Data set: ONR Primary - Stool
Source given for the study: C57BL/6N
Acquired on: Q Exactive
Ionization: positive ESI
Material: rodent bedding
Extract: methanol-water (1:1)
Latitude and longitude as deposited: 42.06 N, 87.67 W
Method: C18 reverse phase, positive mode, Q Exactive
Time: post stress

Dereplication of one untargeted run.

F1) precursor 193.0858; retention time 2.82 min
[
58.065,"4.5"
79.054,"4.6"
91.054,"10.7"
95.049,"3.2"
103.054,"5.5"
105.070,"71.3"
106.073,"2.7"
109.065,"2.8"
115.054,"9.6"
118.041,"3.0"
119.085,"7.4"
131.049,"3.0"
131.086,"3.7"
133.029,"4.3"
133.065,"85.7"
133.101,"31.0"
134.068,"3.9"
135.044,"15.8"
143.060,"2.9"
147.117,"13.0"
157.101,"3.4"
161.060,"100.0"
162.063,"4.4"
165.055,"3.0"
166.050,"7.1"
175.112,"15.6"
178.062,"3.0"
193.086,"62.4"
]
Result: Composition C11H13O3+; not identified further. Confidence 1.00.
Fragment ions: m/z 79.054 C6H7+; m/z 91.054 C7H7+; m/z 103.054 C8H7+ (loss of C3H6O3); m/z 105.070 C8H9+ (loss of C3H4O3); m/z 115.054 C9H7+ (loss of C2H6O3); m/z 119.085 C9H11+ (loss of C2H2O3); m/z 133.029 C8H5O2+ (loss of C3H8O); m/z 133.065 C9H9O+ (loss of C2H4O2); m/z 135.044 C8H7O2+ (loss of C3H6O); m/z 161.060 C10H9O2+ (loss of CH4O); m/z 193.086 C11H13O3+ (precursor)

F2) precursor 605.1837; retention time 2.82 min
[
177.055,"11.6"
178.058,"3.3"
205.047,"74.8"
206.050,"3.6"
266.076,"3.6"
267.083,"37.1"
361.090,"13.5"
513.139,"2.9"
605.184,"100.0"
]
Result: Likely formula C27H34O14 ([M+Na]+, ion C27H34NaO14+). Confidence 0.99.
Fragment ions: m/z 177.055 C10H9O3+; m/z 205.047 C9H10NaO4+; m/z 267.083 C11H16NaO6+; m/z 361.090 C16H18NaO8+; m/z 605.184 C27H34NaO14+ (precursor)

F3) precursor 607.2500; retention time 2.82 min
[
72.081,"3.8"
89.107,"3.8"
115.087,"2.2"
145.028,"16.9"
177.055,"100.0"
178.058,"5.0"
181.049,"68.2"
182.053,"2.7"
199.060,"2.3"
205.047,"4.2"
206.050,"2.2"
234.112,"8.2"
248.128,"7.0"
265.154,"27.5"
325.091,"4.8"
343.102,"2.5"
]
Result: Composition C29H39N2O12+; not identified further. Confidence 0.90.
Fragment ions: m/z 145.028 C9H5O2+; m/z 177.055 C10H9O3+; m/z 181.049 C9H9O4+; m/z 234.112 C13H16NO3+; m/z 248.128 C14H18NO3+; m/z 265.154 C14H21N2O3+; m/z 325.091 C15H17O8+

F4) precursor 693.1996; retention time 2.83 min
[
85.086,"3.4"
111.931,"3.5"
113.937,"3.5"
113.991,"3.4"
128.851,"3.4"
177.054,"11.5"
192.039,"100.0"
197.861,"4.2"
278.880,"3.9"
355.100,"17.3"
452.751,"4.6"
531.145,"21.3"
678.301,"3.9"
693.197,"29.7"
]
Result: Likely formula C30H38O17 ([M+Na]+, ion C30H38NaO17+). Likely class: Organooxygen compounds. Confidence 0.96.
Chance of each structure for C30H38O17 [M+Na]+: 0.13 COc1cc(C=CC(=O)OCC2OC(Oc3cc(OC)c(OC4OC(CO)C(O)C(O)C4O)c(OC)c3)C(O)C(O)C2O)ccc1O (in silico); 0.87 other
Fragment ions: m/z 177.054 C10H9O3+; m/z 192.039 C8H9NaO4+•; m/z 355.100 C14H20NaO9+; m/z 531.145 C24H28NaO12+; m/z 693.197 C30H38NaO17+ (precursor)

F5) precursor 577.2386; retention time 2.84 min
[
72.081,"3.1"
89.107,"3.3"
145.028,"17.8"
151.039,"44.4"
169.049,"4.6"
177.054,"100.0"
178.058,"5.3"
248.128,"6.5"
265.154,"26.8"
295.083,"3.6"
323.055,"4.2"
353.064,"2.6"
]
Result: Likely formula C28H36N2O11 ([M+H]+, ion C28H37N2O11+). Confidence 0.98.
Fragment ions: m/z 145.028 C9H5O2+; m/z 151.039 C8H7O3+; m/z 169.049 C8H9O4+; m/z 177.054 C10H9O3+; m/z 248.128 C14H18NO3+; m/z 265.154 C14H21N2O3+

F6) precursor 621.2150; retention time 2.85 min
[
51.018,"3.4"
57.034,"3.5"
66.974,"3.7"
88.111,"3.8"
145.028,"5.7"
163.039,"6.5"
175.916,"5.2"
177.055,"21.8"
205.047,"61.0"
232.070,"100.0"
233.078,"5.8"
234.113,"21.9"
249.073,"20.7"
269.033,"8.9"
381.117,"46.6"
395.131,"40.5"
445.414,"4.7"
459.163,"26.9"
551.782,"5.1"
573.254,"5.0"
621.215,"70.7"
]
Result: Likely formula C28H38O14 ([M+Na]+, ion C28H38NaO14+). Likely class: Lignan glycosides. Confidence 0.94.
Chance of each structure for C28H38O14 [M+Na]+: 0.44 COc1cc(C=CCO)cc(OC)c1OC(CO)C(O)c1cc(OC)c(OC2OC(CO)C(O)C(O)C2O)c(OC)c1; 0.04 COc1cc(C(O)C(COC2OC(CO)C(O)C(O)C2O)Oc2c(OC)cc(CC=CO)cc2OC)cc(OC)c1O; 0.04 COc1cc(OC(CO)C(O)c2cc(OC)c(OC3OC(CO)C(O)C(O)C3O)c(OC)c2)c(OC)cc1C=CCO; 0.48 other
Fragment ions: m/z 145.028 C9H5O2+; m/z 163.039 C9H7O3+; m/z 177.055 C10H9O3+; m/z 205.047 C9H10NaO4+; m/z 232.070 C11H13NaO4+•; m/z 233.078 C11H14NaO4+; m/z 249.073 C11H14NaO5+; m/z 381.117 C18H21O9+; m/z 395.131 C17H24NaO9+; m/z 459.163 C22H28NaO9+; m/z 621.215 C28H38NaO14+ (precursor)

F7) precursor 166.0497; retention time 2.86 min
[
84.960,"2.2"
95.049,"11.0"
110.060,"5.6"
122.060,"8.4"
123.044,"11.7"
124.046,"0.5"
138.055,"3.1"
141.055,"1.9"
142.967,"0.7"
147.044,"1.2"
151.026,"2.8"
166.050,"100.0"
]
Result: Tentative: Coixol (C8H7NO3, [M+H]+), COc1ccc2[nH]c(=O)oc2c1, or a close isomer. Class: Organoheterocyclic compounds / Benzoxazoles.
Fragment ions: m/z 95.049 C6H7O+ (loss of C2HNO2); m/z 110.060 C6H8NO+ (loss of C2O2); m/z 122.060 C7H8NO+ (loss of CO2); m/z 123.044 C7H7O2+ (loss of HNCO); m/z 138.055 C7H8NO2+ (loss of CO); m/z 151.026 C7H5NO3+•; m/z 166.050 C8H8NO3+ (precursor)

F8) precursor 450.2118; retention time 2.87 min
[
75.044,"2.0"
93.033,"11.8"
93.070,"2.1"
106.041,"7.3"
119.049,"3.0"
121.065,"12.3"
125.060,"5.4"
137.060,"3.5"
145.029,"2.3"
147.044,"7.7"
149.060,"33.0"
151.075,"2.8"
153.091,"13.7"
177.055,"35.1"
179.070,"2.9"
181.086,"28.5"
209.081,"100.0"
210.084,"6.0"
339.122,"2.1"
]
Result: Likely formula C23H28O8 ([M+NH4]+, ion C23H32NO8+). Confidence 0.97.
Fragment ions: m/z 93.033 C6H5O+; m/z 121.065 C8H9O+; m/z 125.060 C7H9O2+; m/z 147.044 C9H7O2+; m/z 149.060 C9H9O2+; m/z 153.091 C9H13O2+; m/z 177.055 C10H9O3+; m/z 181.086 C10H13O3+; m/z 209.081 C11H13O4+

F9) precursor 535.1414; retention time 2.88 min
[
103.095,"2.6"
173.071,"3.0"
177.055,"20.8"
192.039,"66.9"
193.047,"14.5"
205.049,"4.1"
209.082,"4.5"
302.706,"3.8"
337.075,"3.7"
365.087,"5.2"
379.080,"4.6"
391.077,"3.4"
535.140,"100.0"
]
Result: Likely formula C23H28O13 ([M+Na]+, ion C23H28NaO13+). Likely class: Tannins. Confidence 0.97.
Chance of each structure for C23H28O13 [M+Na]+: 0.16 COc1cc(C(=O)OCC2OC(Oc3c(OC)cc(O)cc3OC)C(O)C(O)C2O)cc(OC)c1O; 0.07 COc1cc(OC2OC(COC(=O)c3cc(OC)c(O)c(OC)c3)C(O)C(O)C2O)cc(OC)c1O (in silico); 0.04 COc1cc(C(=O)OCC2OC(Oc3cc(O)c(OC)c(OC)c3)C(O)C(O)C2O)cc(OC)c1O; 0.73 other
Fragment ions: m/z 177.055 C10H9O3+; m/z 192.039 C8H9NaO4+•; m/z 193.047 C8H10NaO4+; m/z 205.049 C11H9O4+; m/z 209.082 C11H13O4+; m/z 365.087 C17H17O9+; m/z 379.080 C21H15O7+; m/z 535.140 C23H28NaO13+ (precursor)

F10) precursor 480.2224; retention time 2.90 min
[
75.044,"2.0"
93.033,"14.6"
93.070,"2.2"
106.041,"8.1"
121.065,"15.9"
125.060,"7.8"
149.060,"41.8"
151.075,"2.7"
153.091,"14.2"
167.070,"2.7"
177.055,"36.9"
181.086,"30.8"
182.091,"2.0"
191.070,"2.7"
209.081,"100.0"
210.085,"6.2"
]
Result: Likely formula C24H30O9 ([M+NH4]+, ion C24H34NO9+). Confidence 0.97.
Fragment ions: m/z 93.033 C6H5O+; m/z 121.065 C8H9O+; m/z 125.060 C7H9O2+; m/z 149.060 C9H9O2+; m/z 153.091 C9H13O2+; m/z 177.055 C10H9O3+; m/z 181.086 C10H13O3+; m/z 209.081 C11H13O4+

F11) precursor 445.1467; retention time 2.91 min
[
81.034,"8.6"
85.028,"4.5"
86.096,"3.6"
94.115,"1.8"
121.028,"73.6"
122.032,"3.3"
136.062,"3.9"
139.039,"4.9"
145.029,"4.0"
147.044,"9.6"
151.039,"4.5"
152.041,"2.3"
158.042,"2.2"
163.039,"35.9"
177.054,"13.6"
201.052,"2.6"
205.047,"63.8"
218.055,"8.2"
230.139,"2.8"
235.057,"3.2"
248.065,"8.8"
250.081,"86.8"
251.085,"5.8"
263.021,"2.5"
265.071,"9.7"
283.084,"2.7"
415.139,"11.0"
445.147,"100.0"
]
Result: Likely formula C21H26O9 ([M+Na]+, ion C21H26NaO9+). Confidence 0.94.
Fragment ions: m/z 81.034 C5H5O+; m/z 85.028 C4H5O2+; m/z 121.028 C7H5O2+; m/z 139.039 C7H7O3+; m/z 145.029 C9H5O2+; m/z 147.044 C9H7O2+; m/z 151.039 C8H7O3+; m/z 163.039 C9H7O3+; m/z 177.054 C10H9O3+; m/z 205.047 C9H10NaO4+; m/z 248.065 C11H13NaO5+•; m/z 250.081 C11H15NaO5+•; m/z 265.071 C13H13O6+; m/z 445.147 C21H26NaO9+ (precursor)

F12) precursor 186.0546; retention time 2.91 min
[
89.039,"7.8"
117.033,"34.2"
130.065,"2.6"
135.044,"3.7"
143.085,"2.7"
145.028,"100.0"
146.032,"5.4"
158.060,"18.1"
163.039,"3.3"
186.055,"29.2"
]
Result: Composition C11H8NO2+; not identified further. Confidence 1.00.
Fragment ions: m/z 89.039 C7H5+ (loss of C4H3NO2); m/z 117.033 C8H5O+ (loss of C3H3NO); m/z 145.028 C9H5O2+ (loss of C2H3N); m/z 158.060 C10H8NO+ (loss of CO); m/z 186.055 C11H8NO2+ (precursor)

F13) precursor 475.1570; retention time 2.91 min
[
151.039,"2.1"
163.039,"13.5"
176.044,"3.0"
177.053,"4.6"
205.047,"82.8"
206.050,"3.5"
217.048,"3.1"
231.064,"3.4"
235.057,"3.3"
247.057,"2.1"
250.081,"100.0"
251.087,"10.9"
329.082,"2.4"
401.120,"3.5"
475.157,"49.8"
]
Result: Likely formula C22H28O10 ([M+Na]+, ion C22H28NaO10+). Confidence 0.93.
Fragment ions: m/z 163.039 C9H7O3+; m/z 177.053 C8H10NaO3+; m/z 205.047 C9H10NaO4+; m/z 250.081 C11H15NaO5+•; m/z 475.157 C22H28NaO10+ (precursor)

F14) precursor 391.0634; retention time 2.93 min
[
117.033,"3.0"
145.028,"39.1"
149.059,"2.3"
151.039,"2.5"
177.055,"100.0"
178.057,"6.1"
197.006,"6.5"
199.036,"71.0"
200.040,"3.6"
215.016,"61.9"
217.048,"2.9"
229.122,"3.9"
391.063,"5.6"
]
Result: Likely formula C16H16O10 ([M+Na]+, ion C16H16NaO10+). Confidence 0.99.
Chance of each structure for C16H16O10 [M+Na]+: 0.21 COc1cc(C=CC(=O)OC(=O)CC(O)(CC(=O)O)C(=O)O)ccc1O; 0.09 COc1cc(C=CC(=O)OC(C(=O)O)C(CC(=O)O)C(=O)O)ccc1O (in silico); 0.70 other
Fragment ions: m/z 145.028 C9H5O2+; m/z 177.055 C10H9O3+; m/z 197.006 C6H6NaO6+; m/z 199.036 C10H8NaO3+; m/z 215.016 C6H8NaO7+; m/z 391.063 C16H16NaO10+ (precursor)

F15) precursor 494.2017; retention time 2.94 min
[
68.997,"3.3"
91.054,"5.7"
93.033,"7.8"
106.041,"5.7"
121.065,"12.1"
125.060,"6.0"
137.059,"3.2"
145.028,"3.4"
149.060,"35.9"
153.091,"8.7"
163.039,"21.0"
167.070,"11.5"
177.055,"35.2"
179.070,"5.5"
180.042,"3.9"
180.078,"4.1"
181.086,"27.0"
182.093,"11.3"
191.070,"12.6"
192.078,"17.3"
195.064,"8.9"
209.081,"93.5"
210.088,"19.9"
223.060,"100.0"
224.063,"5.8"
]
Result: Likely formula C24H28O10 ([M+NH4]+, ion C24H32NO10+). Confidence 0.98.
Chance of each structure for C24H28O10 [M+NH4]+: 0.08 COc1cc(C(=O)C(COC(C)=O)Oc2c(OC)cc(C)cc2OC)cc(OC)c1OC(C)=O; 0.04 COc1cc(C(OC(C)=O)C(C)Oc2c(OC)cc(C=CC(=O)O)cc2OC)cc(OC)c1O (in silico); 0.88 other
Fragment ions: m/z 91.054 C7H7+; m/z 93.033 C6H5O+; m/z 121.065 C8H9O+; m/z 125.060 C7H9O2+; m/z 149.060 C9H9O2+; m/z 153.091 C9H13O2+; m/z 163.039 C9H7O3+; m/z 167.070 C9H11O3+; m/z 177.055 C10H9O3+; m/z 179.070 C10H11O3+; m/z 181.086 C10H13O3+; m/z 182.093 C10H14O3+•; m/z 191.070 C11H11O3+; m/z 192.078 C11H12O3+•; m/z 195.064 C10H11O4+; m/z 209.081 C11H13O4+; m/z 210.088 C11H14O4+•; m/z 223.060 C11H11O5+

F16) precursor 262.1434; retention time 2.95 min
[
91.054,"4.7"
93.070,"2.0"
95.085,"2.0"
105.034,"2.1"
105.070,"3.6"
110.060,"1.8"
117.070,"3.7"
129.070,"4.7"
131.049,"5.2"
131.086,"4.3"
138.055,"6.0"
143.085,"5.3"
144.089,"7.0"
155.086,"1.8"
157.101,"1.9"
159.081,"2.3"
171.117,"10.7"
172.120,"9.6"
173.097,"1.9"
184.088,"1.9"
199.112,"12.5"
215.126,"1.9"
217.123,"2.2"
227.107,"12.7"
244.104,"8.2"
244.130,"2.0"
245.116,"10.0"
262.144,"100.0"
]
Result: Composition C15H20NO3+; not identified further. Confidence 0.99.
Fragment ions: m/z 91.054 C7H7+; m/z 93.070 C7H9+; m/z 95.085 C7H11+; m/z 105.034 C7H5O+; m/z 105.070 C8H9+; m/z 117.070 C9H9+; m/z 129.070 C10H9+; m/z 131.049 C9H7O+; m/z 131.086 C10H11+; m/z 143.085 C11H11+; m/z 155.086 C12H11+; m/z 157.101 C12H13+; m/z 159.081 C11H11O+; m/z 171.117 C13H15+ (loss of C2H5NO3); m/z 173.097 C12H13O+ (loss of C3H7NO2); m/z 184.088 C13H12O+•; m/z 199.112 C14H15O+ (loss of CH5NO2); m/z 217.123 C14H17O2+ (loss of CH3NO); m/z 227.107 C15H15O2+ (loss of H2O + NH3); m/z 245.116 C15H17O3+ (loss of NH3); m/z 262.144 C15H20NO3+ (precursor)

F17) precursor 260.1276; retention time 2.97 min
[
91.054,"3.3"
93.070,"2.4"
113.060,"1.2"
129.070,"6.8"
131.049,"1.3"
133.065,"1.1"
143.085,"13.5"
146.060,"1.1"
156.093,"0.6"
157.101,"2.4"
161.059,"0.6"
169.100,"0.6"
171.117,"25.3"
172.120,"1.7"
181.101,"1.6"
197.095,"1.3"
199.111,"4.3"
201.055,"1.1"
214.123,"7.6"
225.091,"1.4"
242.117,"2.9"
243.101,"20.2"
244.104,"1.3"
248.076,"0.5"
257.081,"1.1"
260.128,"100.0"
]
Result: Composition C15H18NO3+; not identified further. Confidence 0.98.
Fragment ions: m/z 91.054 C7H7+; m/z 93.070 C7H9+; m/z 113.060 C6H9O2+; m/z 129.070 C10H9+; m/z 131.049 C9H7O+; m/z 133.065 C9H9O+; m/z 143.085 C11H11+; m/z 146.060 C9H8NO+; m/z 157.101 C12H13+; m/z 171.117 C13H15+ (loss of C2H3NO3); m/z 181.101 C14H13+ (loss of CH5NO3); m/z 197.095 C14H13O+ (loss of CH5NO2); m/z 199.111 C14H15O+ (loss of CH3NO2); m/z 201.055 C12H9O3+ (loss of C3H9N); m/z 214.123 C14H16NO+ (loss of CH2O2); m/z 225.091 C15H13O2+ (loss of H2O + NH3); m/z 242.117 C15H16NO2+ (loss of H2O); m/z 243.101 C15H15O3+ (loss of NH3); m/z 260.128 C15H18NO3+ (precursor)

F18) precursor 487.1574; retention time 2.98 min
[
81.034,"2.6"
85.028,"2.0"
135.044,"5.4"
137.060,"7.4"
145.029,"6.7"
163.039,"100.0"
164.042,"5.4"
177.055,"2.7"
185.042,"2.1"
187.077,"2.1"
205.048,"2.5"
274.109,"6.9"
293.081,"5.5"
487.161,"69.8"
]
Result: Not annotated.

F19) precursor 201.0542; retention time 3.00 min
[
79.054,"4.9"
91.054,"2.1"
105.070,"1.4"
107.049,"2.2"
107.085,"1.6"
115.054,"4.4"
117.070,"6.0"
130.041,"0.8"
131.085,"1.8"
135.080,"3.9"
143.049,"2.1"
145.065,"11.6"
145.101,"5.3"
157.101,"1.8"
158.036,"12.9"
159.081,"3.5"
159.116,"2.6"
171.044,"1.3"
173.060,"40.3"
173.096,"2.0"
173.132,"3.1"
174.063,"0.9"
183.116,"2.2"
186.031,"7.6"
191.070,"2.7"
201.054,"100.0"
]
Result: Composition C12H9O3+; not identified further. Confidence 1.00.
Fragment ions: m/z 115.054 C9H7+ (loss of C3H2O3); m/z 117.070 C9H9+ (loss of C3O3); m/z 143.049 C10H7O+ (loss of C2H2O2); m/z 145.065 C10H9O+ (loss of C2O2); m/z 158.036 C10H6O2+•; m/z 173.060 C11H9O2+ (loss of CO); m/z 186.031 C11H6O3+•; m/z 201.054 C12H9O3+ (precursor)

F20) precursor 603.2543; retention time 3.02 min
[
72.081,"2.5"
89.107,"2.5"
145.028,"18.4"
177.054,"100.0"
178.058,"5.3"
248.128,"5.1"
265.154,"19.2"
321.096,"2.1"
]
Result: Composition C30H39N2O11+; not identified further. Confidence 0.99.
Fragment ions: m/z 145.028 C9H5O2+; m/z 177.054 C10H9O3+; m/z 248.128 C14H18NO3+; m/z 265.154 C14H21N2O3+
